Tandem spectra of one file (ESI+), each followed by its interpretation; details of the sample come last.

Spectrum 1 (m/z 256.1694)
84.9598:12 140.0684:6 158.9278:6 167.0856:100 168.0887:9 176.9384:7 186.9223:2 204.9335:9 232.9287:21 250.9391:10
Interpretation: Composition C17H22NO+; not identified further. Class: Benzene and substituted derivatives. RT = 229 s.
Peak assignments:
- 167.0856 C13H11+ loss of C4H11NO

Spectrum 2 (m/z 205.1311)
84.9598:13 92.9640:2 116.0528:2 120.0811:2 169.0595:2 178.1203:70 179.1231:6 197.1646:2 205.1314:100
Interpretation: Composition C10H18N2NaO+; not identified further. RT = 199 s.
Peak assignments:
- 205.1314 precursor
- 178.1203 C9H17NNaO+ loss of HCN

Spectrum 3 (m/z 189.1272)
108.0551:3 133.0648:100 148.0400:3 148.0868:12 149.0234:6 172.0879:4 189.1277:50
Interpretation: Composition C13H17O+; not identified further. RT = 440 s.
Peak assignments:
- 189.1277 precursor
- 133.0648 C9H9O+ loss of C4H8

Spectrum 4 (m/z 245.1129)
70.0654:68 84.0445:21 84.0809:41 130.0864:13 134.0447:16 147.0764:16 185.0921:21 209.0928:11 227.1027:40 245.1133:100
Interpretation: Ion C10H17N2O5+, likely [M+H]+ of C10H16N2O5; structure open. RT = 19 s.
Peak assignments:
- 245.1133 precursor
- 227.1027 C10H15N2O4+ loss of H2O
- 209.0928 C10H13N2O3+ loss of 2 H2O
- 185.0921 C8H13N2O3+ loss of C2H4O2
- 147.0764 C5H11N2O3+ loss of C5H6O2
- 134.0447 C4H8NO4+
- 130.0864 C6H12NO2+
- 84.0809 C5H10N+
- 84.0445 C4H6NO+
- 70.0654 C4H8N+

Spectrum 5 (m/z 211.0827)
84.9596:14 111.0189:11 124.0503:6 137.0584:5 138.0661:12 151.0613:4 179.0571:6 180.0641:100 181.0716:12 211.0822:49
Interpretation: Ion C8H11N4O3+, likely [M+H]+ of C8H10N4O3; structure open. Class: Imidazopyrimidines. RT = 67 s.
Possible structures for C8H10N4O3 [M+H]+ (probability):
- COn1c(=O)c2c(ncn2C)n(C)c1=O (in silico), p=0.15
- 1-methoxy-3,8-dimethyl-7H-purine-2,6-dione, COn1c(=O)c2[nH]c(C)nc2n(C)c1=O, p=0.07
- 6-methoxy-1,4-dimethylpyrazolo[4,5-d]pyrimidine-5,7-dione, COn1c(=O)c2c(cnn2C)n(C)c1=O, p=0.05
- none of these, p=0.73
Peak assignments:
- 211.0822 precursor
- 181.0716 C7H9N4O2+ loss of CH2O
- 180.0641 C7H8N4O2+•
- 179.0571 C7H7N4O2+ loss of CH4O
- 151.0613 C6H7N4O+ loss of C2H4O2
- 138.0661 C6H8N3O+ loss of C2H3NO2
- 124.0503 C5H6N3O+ loss of C3H5NO2
- 111.0189 C4H3N2O2+

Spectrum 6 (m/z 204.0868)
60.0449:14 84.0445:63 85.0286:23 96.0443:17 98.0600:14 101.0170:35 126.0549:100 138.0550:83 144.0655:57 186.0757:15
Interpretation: [M+H-H2O]+, C8H15NO6, CC(=O)NC1C(O)OC(CO)C(O)C1O, N-acetylglucosamine [level 2] The spectrum does not separate it from N-Acetyl-D-Mannosamine (CC(O)=NC(C=O)C(O)C(O)C(O)CO). Belongs to Organic oxygen compounds / Organooxygen compounds. RT = 27 s.
Peak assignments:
- 186.0757 C8H12NO4+ loss of H2O
- 144.0655 C6H10NO3+ loss of C2H4O2
- 138.0550 C7H8NO2+ loss of CH6O3
- 126.0549 C6H8NO2+ loss of C2H6O3
- 98.0600 C5H8NO+
- 96.0443 C5H6NO+
- 84.0445 C4H6NO+
- 60.0449 C2H6NO+

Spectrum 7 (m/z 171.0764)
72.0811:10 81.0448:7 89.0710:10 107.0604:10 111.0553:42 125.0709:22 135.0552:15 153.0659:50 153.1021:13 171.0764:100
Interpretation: Ion C7H11N2O3+, likely [M+H]+ of C7H10N2O3; structure open. RT = 17 s.
Peak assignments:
- 171.0764 precursor
- 153.0659 C7H9N2O2+ loss of H2O
- 135.0552 C7H7N2O+ loss of 2 H2O
- 125.0709 C6H9N2O+ loss of CH2O2
- 111.0553 C5H7N2O+ loss of C2H4O2
- 107.0604 C6H7N2+ loss of CH2O2 + H2O
- 89.0710 C3H9N2O+ loss of C4H2O2
- 81.0448 C4H5N2+ loss of C3H6O3
- 72.0811 C4H10N+ loss of C3HNO3

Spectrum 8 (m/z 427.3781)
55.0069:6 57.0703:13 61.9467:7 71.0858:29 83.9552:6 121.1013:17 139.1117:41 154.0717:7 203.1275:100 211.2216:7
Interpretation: Ion C26H51O4+, likely [M+H]+ of C26H50O4; structure open. Class: Fatty Acyls. RT = 580 s.
Possible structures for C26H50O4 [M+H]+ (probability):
- bis (2ethylhexyl) sebacate, CCCCC(CC)COC(=O)CCCCCCCCC(=O)OCC(CC)CCCC, p=0.30
- Dioctyl sebacate, CCCCCCCCOC(=O)CCCCCCCCC(=O)OCCCCCCCC, p=0.15
- bis(6-methylheptyl) decanedioate, CC(C)CCCCCOC(=O)CCCCCCCCC(=O)OCCCCCC(C)C, p=0.05
- bis(2,2,4-trimethylpentyl) decanedioate, CC(C)CC(C)(C)COC(=O)CCCCCCCCC(=O)OCC(C)(C)CC(C)C, p=0.03
- none of these, p=0.47
Peak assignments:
- 203.1275 C10H19O4+
- 139.1117 C9H15O+
- 121.1013 C9H13+
- 71.0858 C5H11+
- 57.0703 C4H9+

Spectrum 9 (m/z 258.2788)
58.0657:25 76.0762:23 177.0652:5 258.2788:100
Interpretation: Composition C16H36NO+; not identified further. RT = 322 s.
Possible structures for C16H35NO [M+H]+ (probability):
- 1-(tridecan-7-ylamino)propan-2-ol, CCCCCCC(CCCCCC)NCC(C)O, p=0.08
- N,N-dimethyl-1-tridecoxymethanamine, CCCCCCCCCCCCCOCN(C)C, p=0.04
- none of these, p=0.88
Peak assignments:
- 258.2788 precursor
- 76.0762 C3H10NO+
- 58.0657 C3H8N+

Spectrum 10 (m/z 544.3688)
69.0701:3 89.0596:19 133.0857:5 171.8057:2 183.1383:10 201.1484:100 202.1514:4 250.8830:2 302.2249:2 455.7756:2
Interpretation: Ion C25H54NO11+, likely [M+NH4]+ of C25H50O11; structure open. RT = 246 s.
Possible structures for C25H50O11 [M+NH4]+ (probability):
- O=C(CCCCCCCCO)OCCOCCOCCOCCOCCOCCOCCOCCO (in silico), p=0.19
- none of these, p=0.81
Peak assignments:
- 201.1484 C11H21O3+
- 183.1383 C11H19O2+
- 133.0857 C6H13O3+
- 89.0596 C4H9O2+

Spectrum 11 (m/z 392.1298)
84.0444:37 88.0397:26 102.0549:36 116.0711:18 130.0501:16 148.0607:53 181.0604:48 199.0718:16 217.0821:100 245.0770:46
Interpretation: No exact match. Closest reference: spaglumic acid, CC(O)=NC(CC(=O)O)C(O)=NC(CCC(=O)O)C(=O)O ([M+H]+ 305.0979), shifted by +87.0320 (+C3H5NO2). Ion C14H22N3O10+, neutral C14H21N3O10. The scaffold is a hypothesis. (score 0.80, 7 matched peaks). RT = 162 s.
Peak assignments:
- 245.0770 C9H13N2O6+
- 217.0821 C8H13N2O5+
- 199.0718 C8H11N2O4+
- 148.0607 C5H10NO4+
- 130.0501 C5H8NO3+
- 102.0549 C4H8NO2+
- 88.0397 C3H6NO2+
- 84.0444 C4H6NO+

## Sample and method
Source: Homo sapiens
Mass spectrometer: Q Exactive
Material: saliva
Time: 12:00 h
Extract: 80% methanol
Dataset: SEED - Saliva Dataset
Tags: saliva, human, SEED
MassIVE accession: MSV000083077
